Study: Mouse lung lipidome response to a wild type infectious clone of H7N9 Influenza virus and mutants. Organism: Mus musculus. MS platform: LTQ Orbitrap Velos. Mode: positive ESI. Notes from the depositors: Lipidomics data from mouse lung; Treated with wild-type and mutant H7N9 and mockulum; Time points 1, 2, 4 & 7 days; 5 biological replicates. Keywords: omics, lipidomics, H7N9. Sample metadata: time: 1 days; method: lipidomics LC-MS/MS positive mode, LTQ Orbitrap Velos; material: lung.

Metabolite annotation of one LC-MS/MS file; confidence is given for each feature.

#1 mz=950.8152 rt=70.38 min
91.0543,37 [C7H7+]
95.0856,65 [C7H11+]
109.1012,49 [C8H13+]
119.0853,30 [C9H11+]
121.1011,49 [C9H13+]
135.1167,34 [C10H15+]
265.2530,32 [C18H33O+]
603.5352,100 [C39H71O4+]
629.5479,36 [C41H73O4+]
651.5343,61 [C43H71O4+]
Annotation: [M+NH4]+ of TG 58:7, C61H104O6 (rule-based lipid annotation). Only the total of carbons and double bonds is known.

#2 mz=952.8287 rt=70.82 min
95.0855,80 [C7H11+]
105.0698,35 [C8H9+]
109.1012,41 [C8H13+]
121.1010,49 [C9H13+]
135.1167,36 [C10H15+]
315.2681,41 [C22H35O+]
603.5342,79 [C39H71O4+]
605.5507,31 [C39H73O4+]
651.5338,45 [C43H71O4+]
653.5496,100 [C43H73O4+]
Annotation: Level 3: TG 58:6 | C61H106O6 | [M+NH4]+.

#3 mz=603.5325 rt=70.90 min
93.0701,27 [C7H9+]
95.0857,100 [C7H11+]
97.1014,57 [C7H13+]
109.1013,67 [C8H13+]
111.1169,27 [C8H15+]
121.1013,78 [C9H13+]
135.1169,75 [C10H15+]
149.1326,36 [C11H17+]
265.2527,41 [C18H33O+]
603.5345,57 [precursor]
Annotation: Composition C39H71O4+; not identified further. Estimated probability 1.00.

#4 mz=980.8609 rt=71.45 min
95.0856,100 [C7H11+]
105.0698,41 [C8H9+]
109.1012,74 [C8H13+]
121.1011,61 [C9H13+]
133.1012,40 [C10H13+]
135.1169,52 [C10H15+]
603.5339,45 [C39H71O4+]
631.5643,81 [C41H75O4+]
653.5449,41
681.5812,99 [C45H77O4+]
Annotation: Level 3: TG 60:6 | C63H110O6 | [M+NH4]+.

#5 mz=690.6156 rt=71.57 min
287.2272,2
369.3535,100 [C27H45+]
370.0299,3
645.8569,2
654.6152,1
655.2707,1
672.1006,3
672.8118,10
673.6262,22
681.6672,1
Annotation: cholesteryl ester; CE 20:4; C47H76O2; [M+NH4]+. The chain is known only by its carbons and double bonds.

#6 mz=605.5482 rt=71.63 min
95.0857,100 [C7H11+]
97.1013,52 [C7H13+]
109.1013,68 [C8H13+]
111.1169,27 [C8H15+]
121.1013,41 [C9H13+]
123.1168,33 [C9H15+]
135.1169,39 [C10H15+]
149.1325,19 [C11H17+]
265.2526,26 [C18H33O+]
605.5500,88 [precursor]
Annotation: Composition C39H73O4+; not identified further. Likely class: Glycerolipids. Estimated probability 0.96.

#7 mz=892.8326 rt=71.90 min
95.0856,32 [C7H11+]
97.1013,20 [C7H13+]
109.1013,25 [C8H13+]
123.1168,13 [C9H15+]
265.2524,20 [C18H33O+]
577.5182,59 [C37H69O4+]
591.5345,74 [C38H71O4+]
593.5497,100 [C38H73O4+]
605.5496,62 [C39H73O4+]
619.5657,74 [C40H75O4+]
Annotation: triacylglycerol; TG 53:1; C56H106O6; [M+NH4]+.

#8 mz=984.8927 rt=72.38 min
95.0857,39 [C7H11+]
97.1014,17 [C7H13+]
109.1013,26 [C8H13+]
123.1168,17 [C9H15+]
135.1169,18 [C10H15+]
265.2527,21 [C18H33O+]
601.5184,57 [C39H69O4+]
603.5349,27 [C39H71O4+]
685.6122,100 [C45H81O4+]
687.6282,55 [C45H83O4+]
Annotation: Level 3: TG 60:4 | C63H114O6 | [M+NH4]+.

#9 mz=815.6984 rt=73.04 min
184.0371,100 [C4H11NO5P+]
185.0436,2
630.5958,2
757.7971,1
779.9514,1
797.0967,5
797.8217,27
798.6901,1
Annotation: Composition C47H96N2O6P+; not identified further. Estimated probability 0.93.
